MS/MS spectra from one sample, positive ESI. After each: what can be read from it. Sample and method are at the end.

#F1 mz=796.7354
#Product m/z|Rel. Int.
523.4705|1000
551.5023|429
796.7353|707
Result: Likely formula C49H94O6 ([M+NH4]+, ion C49H98NO6+). Likely class: Glycerolipids. Confidence 0.97. It comes off at 11.5 min.
Peaks: 796.7353: C49H98NO6+ precursor | 551.5023: C35H67O4+ | 523.4705: C33H63O4+

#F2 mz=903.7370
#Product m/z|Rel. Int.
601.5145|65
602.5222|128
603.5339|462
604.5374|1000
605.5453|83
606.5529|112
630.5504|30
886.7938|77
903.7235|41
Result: Best ion formula, uncertain: C57H100NaO6+. It comes off at 11.6 min.
Peaks: 605.5453: C37H74NaO4+ | 601.5145: C37H70NaO4+

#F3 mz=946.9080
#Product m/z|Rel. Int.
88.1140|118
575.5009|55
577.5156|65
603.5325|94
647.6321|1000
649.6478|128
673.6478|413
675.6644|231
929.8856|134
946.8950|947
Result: Ion formula C61H120NO5+; adduct and structure open. Likely class: Glycerolipids. Confidence 0.98. It comes off at 11.7 min.
Peaks: 929.8856: C61H117O5+ (NH3 lost) | 675.6644: C45H87O3+ | 673.6478: C45H85O3+ | 649.6478: C43H85O3+ | 647.6321: C43H83O3+ | 577.5156: C37H69O4+

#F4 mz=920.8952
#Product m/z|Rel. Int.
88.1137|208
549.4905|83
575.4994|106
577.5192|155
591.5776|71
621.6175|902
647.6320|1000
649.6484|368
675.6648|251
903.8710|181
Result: Best ion formula, uncertain: C59H118NO5+. It comes off at 11.7 min.
Peaks: 903.8710: C59H115O5+ (NH3 lost) | 675.6648: C45H87O3+ | 649.6484: C43H85O3+ | 647.6320: C43H83O3+ | 621.6175: C41H81O3+

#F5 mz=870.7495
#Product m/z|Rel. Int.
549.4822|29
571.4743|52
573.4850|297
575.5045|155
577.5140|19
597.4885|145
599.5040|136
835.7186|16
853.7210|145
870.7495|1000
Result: Ion formula C55H100NO6+; adduct and structure open. Likely class: Glycerolipids. Confidence 1.00. It comes off at 11.7 min.
Peaks: 870.7495: C55H100NO6+ precursor | 835.7186: C55H95O5+ (H2O + NH3 lost) | 599.5040: C39H67O4+ | 597.4885: C39H65O4+ | 575.5045: C37H67O4+ | 573.4850: C37H65O4+ | 571.4743: C37H63O4+

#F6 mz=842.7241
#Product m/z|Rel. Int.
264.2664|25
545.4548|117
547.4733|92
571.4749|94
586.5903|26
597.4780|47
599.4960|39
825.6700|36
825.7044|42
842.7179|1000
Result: Ion formula C53H96NO6+; adduct and structure open. Likely class: Glycerolipids. Confidence 1.00. It comes off at 11.9 min.
Peaks: 842.7179: C53H96NO6+ precursor | 597.4780: C38H63NO4+• | 586.5903: C40H76NO+ | 571.4749: C37H63O4+ | 547.4733: C35H63O4+ | 545.4548: C35H61O4+

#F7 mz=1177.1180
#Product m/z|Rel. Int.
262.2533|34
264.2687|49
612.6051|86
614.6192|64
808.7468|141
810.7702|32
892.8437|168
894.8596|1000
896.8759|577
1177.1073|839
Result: No confident match or formula. It comes off at 11.9 min.

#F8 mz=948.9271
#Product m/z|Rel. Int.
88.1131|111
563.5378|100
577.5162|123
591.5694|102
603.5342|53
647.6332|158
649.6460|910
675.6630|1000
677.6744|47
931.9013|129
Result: Ion formula C61H122NO5+; adduct and structure open. Likely class: Glycerolipids. Confidence 0.99. It comes off at 11.9 min.
Peaks: 931.9013: C61H119O5+ (NH3 lost) | 675.6630: C45H87O3+ | 649.6460: C43H85O3+ | 647.6332: C43H83O3+ | 591.5694: C39H75O3+ | 563.5378: C37H71O3+

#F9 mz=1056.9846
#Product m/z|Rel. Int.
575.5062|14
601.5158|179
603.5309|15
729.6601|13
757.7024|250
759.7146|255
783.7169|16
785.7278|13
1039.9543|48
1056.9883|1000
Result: Ion formula C68H130NO6+; adduct and structure open. Likely class: Glycerolipids. Confidence 0.99. It comes off at 12.0 min.
Peaks: 1056.9883: C68H130NO6+ precursor | 783.7169: C52H95O4+ | 759.7146: C49H93NO4+• | 757.7024: C50H93O4+ | 603.5309: C39H71O4+ | 601.5158: C39H69O4+

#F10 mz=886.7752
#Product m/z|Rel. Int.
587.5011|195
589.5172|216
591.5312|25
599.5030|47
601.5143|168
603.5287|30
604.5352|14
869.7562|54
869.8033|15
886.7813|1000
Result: Likely formula C56H100O6 ([M+NH4]+, ion C56H104NO6+). Likely class: Glycerolipids. Confidence 0.98. It comes off at 12.0 min.
Peaks: 886.7813: C56H104NO6+ precursor | 869.7562: C56H101O6+ (NH3 lost) | 599.5030: C39H67O4+ | 591.5312: C38H71O4+ | 589.5172: C38H69O4+ | 587.5011: C38H67O4+

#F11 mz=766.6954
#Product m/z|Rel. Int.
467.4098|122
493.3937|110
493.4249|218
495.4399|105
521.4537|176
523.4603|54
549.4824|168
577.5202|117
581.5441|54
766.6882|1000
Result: Likely formula C47H88O6 ([M+NH4]+, ion C47H92NO6+). Likely class: Glycerolipids. Confidence 0.96. It comes off at 12.8 min.
Peaks: 766.6882: C47H92NO6+ precursor | 577.5202: C37H69O4+ | 521.4537: C33H61O4+ | 495.4399: C31H59O4+ | 493.4249: C31H57O4+ | 467.4098: C29H55O4+

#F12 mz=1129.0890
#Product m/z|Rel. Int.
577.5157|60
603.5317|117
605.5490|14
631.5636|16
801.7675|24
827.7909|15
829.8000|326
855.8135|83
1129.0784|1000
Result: Best ion formula, uncertain: C73H142NO6+. It comes off at 13.4 min.
Peaks: 1129.0784: C73H142NO6+ precursor | 855.8135: C57H107O4+ | 829.8000: C55H105O4+ | 801.7675: C53H101O4+ | 631.5636: C41H75O4+

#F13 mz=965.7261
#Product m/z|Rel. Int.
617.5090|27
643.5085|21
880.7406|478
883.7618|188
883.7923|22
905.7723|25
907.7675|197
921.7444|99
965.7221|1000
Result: Unassigned. It comes off at 14.7 min.

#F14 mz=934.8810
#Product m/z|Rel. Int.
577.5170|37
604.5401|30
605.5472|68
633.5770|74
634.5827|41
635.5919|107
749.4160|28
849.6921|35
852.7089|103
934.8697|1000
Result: The ion is best explained as C59H116NO6+. It comes off at 16.7 min.
Peaks: 934.8697: C59H116NO6+ precursor | 633.5770: C41H77O4+ | 605.5472: C39H73O4+ | 604.5401: C39H72O4+• | 577.5170: C37H69O4+

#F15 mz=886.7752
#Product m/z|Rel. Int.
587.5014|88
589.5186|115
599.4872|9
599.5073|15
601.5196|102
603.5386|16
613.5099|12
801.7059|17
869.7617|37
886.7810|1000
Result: Best ion formula, uncertain: C56H104NO6+. It comes off at 17.0 min.
Peaks: 886.7810: C56H104NO6+ precursor | 869.7617: C56H101O6+ (NH3 lost) | 801.7059: C55H93O3+ (CH11NO3 lost) | 613.5099: C39H67NO4+• | 603.5386: C39H71O4+ | 601.5196: C39H69O4+ | 599.5073: C39H67O4+ | 589.5186: C38H69O4+ | 587.5014: C38H67O4+

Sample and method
Species: Homo sapiens
Dose: 1 uM
Method: positive ion mode
Time: 7 days
Material: white adipose tissue
Dataset: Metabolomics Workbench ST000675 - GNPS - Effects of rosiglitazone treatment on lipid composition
